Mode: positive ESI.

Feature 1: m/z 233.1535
VS, above 60% of base peak:
173.1324 [C13H17+ loss of C2H4O2] 233.1521 [precursor]
S, 25-60%:
95.0856 [C7H11+ loss of C8H10O2] 109.1012 [C8H13+ loss of C7H8O2] 131.0857 [C10H11+ loss of C5H10O2] 145.1012 [C11H13+ loss of C4H8O2] 173.0970 [C12H13O+ loss of C3H8O] 194.9409 215.1432 [C15H19O+ loss of H2O] 216.0970
Which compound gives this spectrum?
Composition C15H21O2+; not identified further. Estimated probability 1.00. Retention time: 8.8 min.

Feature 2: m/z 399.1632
VS, above 60% of base peak:
399.1628 [precursor]
S, 25-60%:
213.0734 [C8H14NaO5+ loss of C9H14O4] 295.1147 [C13H20NaO6+ loss of C4H8O3]
M, 5-25%:
195.0628 [C8H12NaO4+] 209.0786 [C9H14NaO4+ loss of C8H14O5] 299.1095 [C12H20NaO7+ loss of C5H8O2] 313.1251 [C13H22NaO7+ loss of C4H6O2]
W, below 5%:
127.0365 [C4H8NaO3+] 227.0897 [C9H16NaO5+ loss of C8H12O4]
What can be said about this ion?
Likely formula C17H28O9 ([M+Na]+, ion C17H28NaO9+). Likely class: Carboxylic acids and derivatives. Estimated probability 1.00. Retention time: 8.8 min.
Possible structures for C17H28O9 [M+Na]+ (probability): COC(=O)CC(C)OC(=O)CC(C)OC(=O)CC(C)OC(=O)CC(C)O (in silico), p=0.20; not listed, p=0.80

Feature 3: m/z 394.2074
VS, above 60% of base peak:
83.0493 [C5H7O+] 87.0442 [C4H7O2+] 101.0598 [C5H9O2+] 155.0703 [C8H11O3+]
S, 25-60%:
105.0547 [C4H9O3+] 169.0861 [C9H13O3+] 173.0809 [C8H13O4+] 187.0966 [C9H15O4+]
M, 5-25%:
205.1072 [C9H17O5+ loss of C8H15NO4] 273.1331 [C13H21O6+ loss of C4H11NO3]
Annotation?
Likely formula C17H28O9 ([M+NH4]+, ion C17H32NO9+). Likely class: Carboxylic acids and derivatives. Estimated probability 1.00. Retention time: 8.8 min.
Possible structures for C17H28O9 [M+NH4]+ (probability): CCC(O)CC(=O)OC(C)CC(=O)OC(C)CC(=O)OC(C)CC(=O)O (in silico), p=0.09; COC(=O)CC(C)OC(=O)CC(C)OC(=O)CC(C)OC(=O)CC(C)O (in silico), p=0.03; not listed, p=0.88

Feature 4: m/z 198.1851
VS, above 60% of base peak:
83.0857 [C6H11+ loss of C6H13NO] 163.1483 [C12H19+ loss of H2O + NH3] 181.1587 [C12H21O+ loss of NH3] 198.1851 [precursor]
S, 25-60%:
81.0700 [C6H9+ loss of C6H15NO] 97.1012 [C7H13+ loss of C5H11NO] 107.0855 [C8H11+ loss of C4H13NO] 121.1012 [C9H13+ loss of C3H11NO] 126.9555 144.9661
Best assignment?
Composition C12H24NO+; not identified further. Estimated probability 1.00. Retention time: 8.8 min.

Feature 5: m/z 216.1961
VS, above 60% of base peak:
163.1482 [C12H19+ loss of 2 H2O + NH3]
S, 25-60%:
81.0701 [C6H9+ loss of C6H17NO2] 83.0857 [C6H11+ loss of C6H15NO2] 97.1012 [C7H13+ loss of C5H13NO2] 107.0856 [C8H11+ loss of C4H15NO2] 121.1012 [C9H13+ loss of C3H13NO2] 181.1588 [C12H21O+ loss of H2O + NH3]
M, 5-25%:
95.0855 [C7H11+ loss of C5H15NO2] 97.0648 [C6H9O+ loss of C6H17NO] 198.1853 [C12H24NO+ loss of H2O]
What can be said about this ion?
Composition C12H26NO2+; not identified further. Estimated probability 1.00. Retention time: 8.8 min.

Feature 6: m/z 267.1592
VS, above 60% of base peak:
183.1017 [C10H15O3+ loss of C5H8O] 249.1478 [C15H21O3+ loss of H2O] 267.1580 [precursor]
S, 25-60%:
95.0856 [C7H11+ loss of C8H12O4] 119.0854 [C9H11+ loss of C6H12O4] 145.1009 [C11H13+ loss of C4H10O4] 165.0911 [C10H13O2+ loss of C5H10O2] 189.1274 [C13H17O+ loss of C2H6O3] 220.9060 231.1382 [C15H19O2+ loss of 2 H2O]
Which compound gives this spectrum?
Composition C15H23O4+; not identified further. Estimated probability 1.00. Retention time: 8.8 min.

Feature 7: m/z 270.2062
VS, above 60% of base peak:
109.1012 [C8H13+ loss of C7H15NO3] 159.1169 [C12H15+ loss of C3H13NO3]
S, 25-60%:
127.1117 [C8H15O+ loss of C7H13NO2] 175.1482 [C13H19+ loss of C2H9NO3] 217.1590 [C15H21O+ loss of 2 H2O + NH3] 235.1693 [C15H23O2+ loss of H2O + NH3]
M, 5-25%:
107.0855 [C8H11+ loss of C7H17NO3] 110.0601 119.0856 [C9H11+ loss of C6H17NO3] 199.1483 [C15H19+ loss of H9NO3]
Best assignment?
Composition C15H28NO3+; not identified further. Estimated probability 1.00. Retention time: 8.9 min.

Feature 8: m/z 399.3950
VS, above 60% of base peak:
100.1121 [C6H14N+] 381.3843 [C24H49N2O+ loss of H2O]
S, 25-60%:
399.3946 [precursor]
M, 5-25%:
117.1387 [C6H17N2+] 364.3570 [C24H46NO+ loss of H2O + NH3]
W, below 5%:
83.0856 [C6H11+] 95.0854 [C7H11+] 115.0868 [C5H11N2O+]
Which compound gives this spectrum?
Likely formula C24H50N2O2 ([M+H]+, ion C24H51N2O2+). Likely class: Fatty Acyls. Estimated probability 0.98. Retention time: 8.9 min.
Possible structures for C24H50N2O2 [M+H]+ (probability): N-(6-aminohexyl)-12-hydroxyoctadecanamide, CCCCCCC(O)CCCCCCCCCCC(=O)NCCCCCCN, p=0.30; CCCCCCCCCCCCCCCC(O)CC(=O)NCCCCCCN (in silico), p=0.04; CCCCCCCCC(O)CCCCCCCCC(=O)NCCCCCCN (in silico), p=0.03; not listed, p=0.63

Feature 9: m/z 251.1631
VS, above 60% of base peak:
251.1626 [precursor]
S, 25-60%:
233.1534 [C15H21O2+ loss of H2O]
M, 5-25%:
81.0701 [C6H9+ loss of C9H14O3] 95.0855 [C7H11+ loss of C8H12O3] 107.0854 [C8H11+ loss of C7H12O3] 109.1013 [C8H13+ loss of C7H10O3] 133.1012 [C10H13+ loss of C5H10O3] 173.1326 [C13H17+ loss of C2H6O3] 191.1430 [C13H19O+ loss of C2H4O2] 215.1433 [C15H19O+ loss of 2 H2O]
Identity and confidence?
Composition C15H23O3+; not identified further. Estimated probability 1.00. Retention time: 8.9 min.

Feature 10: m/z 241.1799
VS, above 60% of base peak:
95.0855 [C7H11+ loss of C7H14O3] 135.1169 [C10H15+ loss of C4H10O3] 223.1695 [C14H23O2+ loss of H2O]
S, 25-60%:
107.0855 [C8H11+ loss of C6H14O3] 109.1013 [C8H13+ loss of C6H12O3] 119.0855 [C9H11+ loss of C5H14O3] 121.1013 [C9H13+ loss of C5H12O3] 133.1012 181.1228 [C11H17O2+ loss of C3H8O] 205.1589 [C14H21O+ loss of 2 H2O]
What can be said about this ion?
Composition C14H25O3+; not identified further. Estimated probability 0.99. Retention time: 9.0 min.

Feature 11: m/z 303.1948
VS, above 60% of base peak:
171.0806 [C12H11O+ loss of C7H16O2] 303.1950 [precursor]
S, 25-60%:
227.1434 [C16H19O+ loss of C3H8O2]
M, 5-25%:
229.1225 [C15H17O2+ loss of C4H10O] 267.1742 [C19H23O+ loss of 2 H2O] 285.1844 [C19H25O2+ loss of H2O]
Identity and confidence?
Composition C19H27O3+; not identified further. Estimated probability 1.00. Retention time: 9.0 min.

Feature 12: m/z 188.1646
VS, above 60% of base peak:
135.1168 [C10H15+ loss of 2 H2O + NH3] 153.1275 [C10H17O+ loss of H2O + NH3]
S, 25-60%:
93.0699 [C7H9+ loss of C3H13NO2] 95.0856 [C7H11+ loss of C3H11NO2] 97.0649 [C6H9O+ loss of C4H13NO] 107.0855 [C8H11+ loss of C2H11NO2] 111.1169 [C8H15+ loss of C2H7NO2] 170.1540 [C10H20NO+ loss of H2O]
M, 5-25%:
81.0701 [C6H9+ loss of C4H13NO2] 100.0757 [C5H10NO+ loss of C5H12O]
What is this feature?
Composition C10H22NO2+; not identified further. Estimated probability 1.00. Retention time: 9.0 min.

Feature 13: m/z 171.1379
VS, above 60% of base peak:
135.1168 [C10H15+ loss of 2 H2O]
S, 25-60%:
83.0857 [C6H11+ loss of C4H8O2] 93.0700 [C7H9+ loss of C3H10O2] 95.0856 [C7H11+ loss of C3H8O2] 97.0649 [C6H9O+ loss of C4H10O] 107.0856 [C8H11+ loss of C2H8O2] 153.1275 [C10H17O+ loss of H2O]
M, 5-25%:
81.0701 [C6H9+ loss of C4H10O2] 109.1013 [C8H13+ loss of C2H6O2] 111.1169 [C8H15+ loss of C2H4O2]
What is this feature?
Likely formula C10H18O2 ([M+H]+, ion C10H19O2+). Estimated probability 0.97. Retention time: 9.0 min.
Possible structures for C10H18O2 [M+H]+ (probability): 3-propan-2-ylheptane-2,6-dione, CC(=O)CCC(C(C)=O)C(C)C, p=0.21; delta-Decalactone, CCCCCC1CCCC(=O)O1, p=0.08; decane-2,9-dione, CC(=O)CCCCCCC(C)=O, p=0.04; not listed, p=0.67

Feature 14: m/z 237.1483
VS, above 60% of base peak:
111.0441 [C6H7O2+ loss of C8H14O]
S, 25-60%:
121.1012 [C9H13+ loss of C5H8O3] 159.1169 [C12H15+ loss of C2H6O3] 237.1462 [precursor]
M, 5-25%:
81.0701 [C6H9+ loss of C8H12O3] 83.0493 [C5H7O+ loss of C9H14O2] 95.0856 [C7H11+ loss of C7H10O3] 119.0856 [C9H11+ loss of C5H10O3] 219.1385 [C14H19O2+ loss of H2O] 219.1746
What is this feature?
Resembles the [M+H-H2O]+ spectrum of Walleminone (C=C1CC(O)C(O)C(C)C(=O)CC2C1CC2(C)C, m/z 235.1693); the precursor differs by +O -CH2. That gives C14H21O3+. The link is tentative. Retention time: 9.0 min.

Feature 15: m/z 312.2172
VS, above 60% of base peak:
259.1691 [C17H23O2+ loss of 2 H2O + NH3] 277.1796 [C17H25O3+ loss of H2O + NH3]
S, 25-60%:
81.0701 [C6H9+] 95.0855 [C7H11+] 121.1012 [C9H13+ loss of C8H17NO4] 133.1012 [C10H13+ loss of C7H17NO4] 213.1640 [C16H21+ loss of CH9NO4] 231.1745 [C16H23O+ loss of CH7NO3] 241.1587 [C17H21O+ loss of H9NO3] 295.1901 [C17H27O4+ loss of NH3]
Annotation?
Composition C17H30NO4+; not identified further. Estimated probability 0.99. Retention time: 9.0 min.

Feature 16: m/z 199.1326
VS, above 60% of base peak:
135.1168 [C10H15+ loss of CH2O2 + H2O]
S, 25-60%:
79.0544 [C6H7+ loss of C5H12O3] 81.0700 [C6H9+ loss of C5H10O3] 93.0699 [C7H9+ loss of C4H10O3] 95.0856 [C7H11+ loss of C4H8O3] 97.0648 [C6H9O+ loss of C5H10O2] 107.0856 [C8H11+ loss of C3H8O3] 153.1274 [C10H17O+ loss of CH2O2]
M, 5-25%:
83.0857 [C6H11+ loss of C5H8O3] 181.1221 [C11H17O2+ loss of H2O]
Annotation?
Likely formula C11H18O3 ([M+H]+, ion C11H19O3+). Estimated probability 0.74. Retention time: 9.1 min.

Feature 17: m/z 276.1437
VS, above 60% of base peak:
155.0703 [C8H11O3+ loss of C4H11NO3]
S, 25-60%:
87.0441 [C4H7O2+ loss of C8H15NO4]
M, 5-25%:
173.0809 [C8H13O4+ loss of C4H9NO2]
W, below 5%:
259.1167
What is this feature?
Composition C12H22NO6+; not identified further. Estimated probability 1.00. Retention time: 9.1 min.

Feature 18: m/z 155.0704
VS, above 60% of base peak:
95.0855
S, 25-60%:
85.0285 [C4H5O2+ loss of C4H6O] 109.1012
M, 5-25%:
81.0701 [C6H9+ loss of C2H2O3] 91.0543 [C7H7+ loss of CH2O2 + H2O] 93.0699 [C7H9+ loss of CH2O3] 99.0805 [C6H11O+ loss of C2O2] 119.0856 127.1118 137.0961
Identity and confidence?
Composition C8H11O3+; not identified further. Estimated probability 0.99. Retention time: 9.1 min.

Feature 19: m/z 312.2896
VS, above 60% of base peak:
294.2787 [C19H36NO+ loss of H2O]
S, 25-60%:
312.2931 [precursor]
M, 5-25%:
163.0391 259.1692 264.2680 [C18H34N+ loss of CH4O2] 266.2843 [C18H36N+ loss of CH2O2] 277.1790
W, below 5%:
81.0700 [C6H9+] 95.0855 [C7H11+] 276.2684 [C19H34N+ loss of 2 H2O]
Annotation?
Composition C19H38NO2+; not identified further. Estimated probability 1.00. Retention time: 9.1 min.

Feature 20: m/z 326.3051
VS, above 60% of base peak:
97.1012 [C7H13+] 308.2939 [C20H38NO+ loss of H2O]
S, 25-60%:
81.0700 [C6H9+] 83.0857 [C6H11+] 95.0854 [C7H11+] 109.1008 [C8H13+] 121.1009 [C9H13+] 133.1010 [C10H13+ loss of C10H27NO2] 273.2564 [C20H33+ loss of 2 H2O + NH3] 291.2672 [C20H35O+ loss of H2O + NH3]
Which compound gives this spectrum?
Composition C20H40NO2+; not identified further. Estimated probability 0.98. Retention time: 9.1 min.

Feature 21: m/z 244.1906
VS, above 60% of base peak:
226.1803 [C13H24NO2+ loss of H2O]
S, 25-60%:
180.1747 [C12H22N+ loss of CH2O2 + H2O]
M, 5-25%:
81.0700 [C6H9+ loss of C7H17NO3] 83.0857 [C6H11+ loss of C7H15NO3] 95.0855 [C7H11+ loss of C6H15NO3] 107.0855 [C8H11+ loss of C5H15NO3] 121.1012 [C9H13+ loss of C4H13NO3] 163.1482 [C12H19+ loss of CH7NO3] 181.1587 [C12H21O+ loss of CH5NO2] 208.1696 [C13H22NO+ loss of 2 H2O]
Which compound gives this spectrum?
Likely formula C13H25NO3 ([M+H]+, ion C13H26NO3+). Likely class: Fatty Acyls. Estimated probability 0.99. Retention time: 9.2 min.
Possible structures for C13H25NO3 [M+H]+ (probability): 13-amino-13-oxotridecanoic acid, NC(=O)CCCCCCCCCCCC(=O)O (in silico), p=0.21; not listed, p=0.79

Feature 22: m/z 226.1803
VS, above 60% of base peak:
180.1747 [C12H22N+ loss of CH2O2] 226.1803 [precursor]
S, 25-60%:
163.1482 [C12H19+ loss of CH5NO2]
M, 5-25%:
81.0701 [C6H9+ loss of C7H15NO2] 83.0857 [C6H11+ loss of C7H13NO2] 95.0856 [C7H11+ loss of C6H13NO2] 97.1012 [C7H13+ loss of C6H11NO2] 107.0856 [C8H11+ loss of C5H13NO2] 121.1012 [C9H13+ loss of C4H11NO2] 181.1588 [C12H21O+ loss of CH3NO]
Which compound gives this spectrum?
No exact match. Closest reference: Brassylic acid, O=C(O)CCCCCCCCCCCC(=O)O ([M+H-H2O]+ 227.1642), shifted by -0.9840 (+HN -O). That gives C13H24NO2+. Probably O replaced by NH (such as acid to amide); the site is not known. The formula is firmer than the structure. Co-elutes with scan 21, which gives this ion as a fragment: possibly formed in the source. Retention time: 9.2 min.

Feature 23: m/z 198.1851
VS, above 60% of base peak:
83.0857 [C6H11+ loss of C6H13NO] 163.1483 [C12H19+ loss of H2O + NH3] 198.1853 [precursor]
S, 25-60%:
81.0700 [C6H9+ loss of C6H15NO] 97.1013 [C7H13+ loss of C5H11NO] 107.0856 [C8H11+ loss of C4H13NO] 181.1588 [C12H21O+ loss of NH3]
M, 5-25%:
100.0757 [C5H10NO+ loss of C7H14] 114.0915 [C6H12NO+ loss of C6H12] 121.1012 [C9H13+ loss of C3H11NO]
What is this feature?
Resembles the [M+H-H2O]+ spectrum of 3-hydroxylauric acid (CCCCCCCCCC(O)CC(=O)O, m/z 199.1693); the precursor differs by +HN -O. Ion formula C12H24NO+. Reads as O replaced by NH (such as acid to amide). The formula is firmer than the structure. Retention time: 9.2 min.

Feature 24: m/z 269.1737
VS, above 60% of base peak:
101.0598 [C5H9O2+ loss of C10H16O2] 123.1169 [C9H15+ loss of C6H10O4]
S, 25-60%:
81.0701 [C6H9+ loss of C9H16O4] 95.0856 [C7H11+ loss of C8H14O4] 107.0856 [C8H11+ loss of C7H14O4] 109.1012 [C8H13+ loss of C7H12O4] 191.1428 [C13H19O+ loss of C2H6O3] 233.1542 [C15H21O2+ loss of 2 H2O] 251.1629 [C15H23O3+ loss of H2O] 252.0605
Best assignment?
Composition C15H25O4+; not identified further. Estimated probability 0.99. Retention time: 9.2 min.

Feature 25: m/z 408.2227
VS, above 60% of base peak:
83.0493 [C5H7O+] 101.0598 [C5H9O2+]
S, 25-60%:
87.0442 [C4H7O2+] 169.0860 [C9H13O3+] 187.0966 [C9H15O4+]
M, 5-25%:
105.0547 [C4H9O3+] 115.0755 [C6H11O2+] 155.0704 [C8H11O3+] 173.0813 [C8H13O4+] 205.1068 [C9H17O5+]
What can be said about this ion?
Likely formula C18H30O9 ([M+NH4]+, ion C18H34NO9+). Likely class: Carboxylic acids and derivatives. Estimated probability 0.97. Retention time: 9.2 min.

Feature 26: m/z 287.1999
VS, above 60% of base peak:
85.0650 [C5H9O+] 173.0962 [C12H13O+ loss of C7H14O] 231.1381 [C15H19O2+ loss of C4H8]
S, 25-60%:
187.1117 [C13H15O+ loss of C6H12O] 213.1276 [C15H17O+ loss of C4H10O] 255.0832 287.1985 [precursor]
M, 5-25%:
156.0114 269.1898 [C19H25O+ loss of H2O] 270.1071
Identity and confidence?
Composition C19H27O2+; not identified further. Estimated probability 1.00. Retention time: 9.2 min.

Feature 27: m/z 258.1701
VS, above 60% of base peak:
139.0754 [C8H11O2+ loss of C5H13NO2] 195.1380 [C12H19O2+ loss of CH5NO2]
S, 25-60%:
241.1436 [C13H21O4+ loss of NH3]
M, 5-25%:
111.0805 [C7H11O+ loss of C6H13NO3] 151.1483 [C11H19+ loss of C2H5NO4] 223.1330 [C13H19O3+ loss of H2O + NH3] 226.0402 241.0637
W, below 5%:
95.0855 141.0910 [C8H13O2+ loss of C5H11NO2]
Which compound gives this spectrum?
Composition C13H24NO4+; not identified further. Estimated probability 1.00. Retention time: 9.2 min.

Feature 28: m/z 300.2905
VS, above 60% of base peak:
282.2788 [C18H36NO+ loss of H2O]
M, 5-25%:
81.0700 [C6H9+] 95.0855 [C7H11+] 109.1013 [C8H13+ loss of C10H25NO2] 135.0805 153.0910 252.2684 [C17H34N+ loss of CH4O2] 264.2686 [C18H34N+ loss of 2 H2O] 283.1315
W, below 5%:
93.0700 [C7H9+]
Which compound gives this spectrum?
Likely formula C18H37NO2 ([M+H]+, ion C18H38NO2+). Estimated probability 0.99. Retention time: 9.2 min.

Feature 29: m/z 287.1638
VS, above 60% of base peak:
213.0911 [C14H13O2+ loss of C4H10O] 287.1630 [precursor]
S, 25-60%:
171.0806 [C12H11O+ loss of C6H12O2] 227.1431 [C16H19O+ loss of C2H4O2] 255.0837 269.1532 [C18H21O2+ loss of H2O]
M, 5-25%:
98.9841 124.9998 225.1274 [C16H17O+ loss of C2H6O2] 270.1069
Identity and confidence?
Composition C18H23O3+; not identified further. Estimated probability 0.97. Retention time: 9.3 min.

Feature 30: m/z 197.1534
VS, above 60% of base peak:
95.0856 [C7H11+ loss of C5H10O2] 137.1325 [C10H17+ loss of C2H4O2]
S, 25-60%:
81.0700 [C6H9+ loss of C6H12O2] 119.0856 [C9H11+ loss of C3H10O2] 161.1326 [C12H17+ loss of 2 H2O] 179.1430 [C12H19O+ loss of H2O]
M, 5-25%:
109.1013 [C8H13+ loss of C4H8O2] 133.1012 [C10H13+ loss of C2H8O2] 135.1168 [C10H15+ loss of C2H6O2] 197.1535 [precursor]
Best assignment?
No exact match. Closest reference: 3-hydroxy-4-decenoic acid, CCCCCC=CC(O)CC(=O)O ([M+H-H2O]+ 169.1223), shifted by +28.0313 (+C2H4). Ion formula C12H21O2+. Likely change: C2H4 more (chain two carbons longer, or two methyls). The scaffold is a hypothesis. Retention time: 9.3 min.

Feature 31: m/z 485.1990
VS, above 60% of base peak:
485.1994 [precursor]
S, 25-60%:
295.1147 [C13H20NaO6+ loss of C8H14O5]
M, 5-25%:
195.0628 [C8H12NaO4+] 209.0785 [C9H14NaO4+] 213.0734 [C8H14NaO5+] 281.0993 [C12H18NaO6+] 299.1096 [C12H20NaO7+ loss of C9H14O4] 313.1253 [C13H22NaO7+ loss of C8H12O4] 381.1523 399.1628
Identity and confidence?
Likely formula C21H34O11 ([M+Na]+, ion C21H34NaO11+). Estimated probability 1.00. Retention time: 9.3 min.
Possible structures for C21H34O11 [M+Na]+ (probability): COC(=O)CC(C)OC(=O)CC(C)OC(=O)CC(C)OC(=O)CC(C)OC(=O)CC(C)O (in silico), p=0.20; not listed, p=0.80

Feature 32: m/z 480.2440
VS, above 60% of base peak:
83.0493 [C5H7O+] 87.0442 [C4H7O2+] 155.0703 [C8H11O3+]
S, 25-60%:
101.0598 [C5H9O2+] 169.0860 [C9H13O3+] 173.0809 [C8H13O4+]
M, 5-25%:
187.0966 [C9H15O4+] 191.0915 [C8H15O5+] 259.1177 [C12H19O6+] 273.1332 [C13H21O6+]
Annotation?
Likely formula C21H34O11 ([M+NH4]+, ion C21H38NO11+). Likely class: Carboxylic acids and derivatives. Estimated probability 1.00. Retention time: 9.3 min.

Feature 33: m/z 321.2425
VS, above 60% of base peak:
285.2211 [C20H29O+ loss of 2 H2O] 321.2426 [precursor]
S, 25-60%:
95.0855 [C7H11+] 107.0856 [C8H11+] 135.0805 [C9H11O+ loss of C11H22O2] 201.1637 [C15H21+ loss of C5H12O3] 267.2107 [C20H27+ loss of 3 H2O] 285.1868
M, 5-25%:
109.1014 [C8H13+] 257.2267 [C19H29+ loss of CH2O2 + H2O]
What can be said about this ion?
Tentative composition C20H33O3+. Estimated probability 0.80. Retention time: 9.3 min.

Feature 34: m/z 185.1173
VS, above 60% of base peak:
101.0597 [C5H9O2+ loss of C5H8O] 111.0441 [C6H7O2+ loss of C4H10O]
S, 25-60%:
83.0493 [C5H7O+ loss of C5H10O2] 129.0546 [C6H9O3+ loss of C4H8]
M, 5-25%:
147.0652
Identity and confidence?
Composition C10H17O3+; not identified further. Estimated probability 1.00. Retention time: 9.3 min.

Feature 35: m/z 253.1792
VS, above 60% of base peak:
81.0701 [C6H9+ loss of C9H16O3] 95.0855 [C7H11+ loss of C8H14O3] 107.0856 [C8H11+ loss of C7H14O3] 109.1012 [C8H13+ loss of C7H12O3] 119.0856 [C9H11+ loss of C6H14O3] 133.1013 [C10H13+ loss of C5H12O3] 147.1167 [C11H15+ loss of C4H10O3] 189.1273 [C13H17O+ loss of C2H8O2] 235.1328 235.1690 [C15H23O2+ loss of H2O]
What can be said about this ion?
Composition C15H25O3+; not identified further. Estimated probability 1.00. Retention time: 9.4 min.

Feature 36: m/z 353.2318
VS, above 60% of base peak:
353.2301 [precursor]
M, 5-25%:
81.0702 [C6H9+] 93.0700 [C7H9+] 99.0805 [C6H11O+] 121.1015 [C9H13+] 209.1161 [C12H17O3+ loss of C8H16O2] 219.1379 [C14H19O2+ loss of C6H14O3] 237.1488 [C14H21O3+ loss of C6H12O2] 317.2115 [C20H29O3+ loss of 2 H2O] 335.2207 [C20H31O4+ loss of H2O]
Best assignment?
Composition C20H33O5+; not identified further. Estimated probability 1.00. Retention time: 9.4 min.

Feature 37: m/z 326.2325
VS, above 60% of base peak:
273.1846 [C18H25O2+ loss of 2 H2O + NH3]
S, 25-60%:
121.1012 [C9H13+] 133.1012 [C10H13+ loss of C8H19NO4] 135.1168 [C10H15+ loss of C8H17NO4] 147.1168 [C11H15+ loss of C7H17NO4] 175.1118 [C12H15O+ loss of C6H17NO3] 255.1742 [C18H23O+ loss of H9NO3] 272.2007 [C18H26NO+ loss of 3 H2O] 290.2110 [C18H28NO2+ loss of 2 H2O] 291.1949 [C18H27O3+ loss of H2O + NH3]
Which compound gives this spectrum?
Composition C18H32NO4+; not identified further. Estimated probability 0.99. Retention time: 9.4 min.

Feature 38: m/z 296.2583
VS, above 60% of base peak:
81.0701 [C6H9+] 95.0855 [C7H11+] 279.2316 [C18H31O2+ loss of NH3]
S, 25-60%:
93.0699 [C7H9+] 107.0856 [C8H11+ loss of C10H23NO2] 109.1012 [C8H13+ loss of C10H21NO2] 121.1013 [C9H13+ loss of C9H21NO2] 135.1168 [C10H15+ loss of C8H19NO2] 243.2108 [C18H27+ loss of 2 H2O + NH3] 261.2211 [C18H29O+ loss of H2O + NH3]
What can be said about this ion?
Composition C18H34NO2+; not identified further. Estimated probability 1.00. Retention time: 9.4 min.
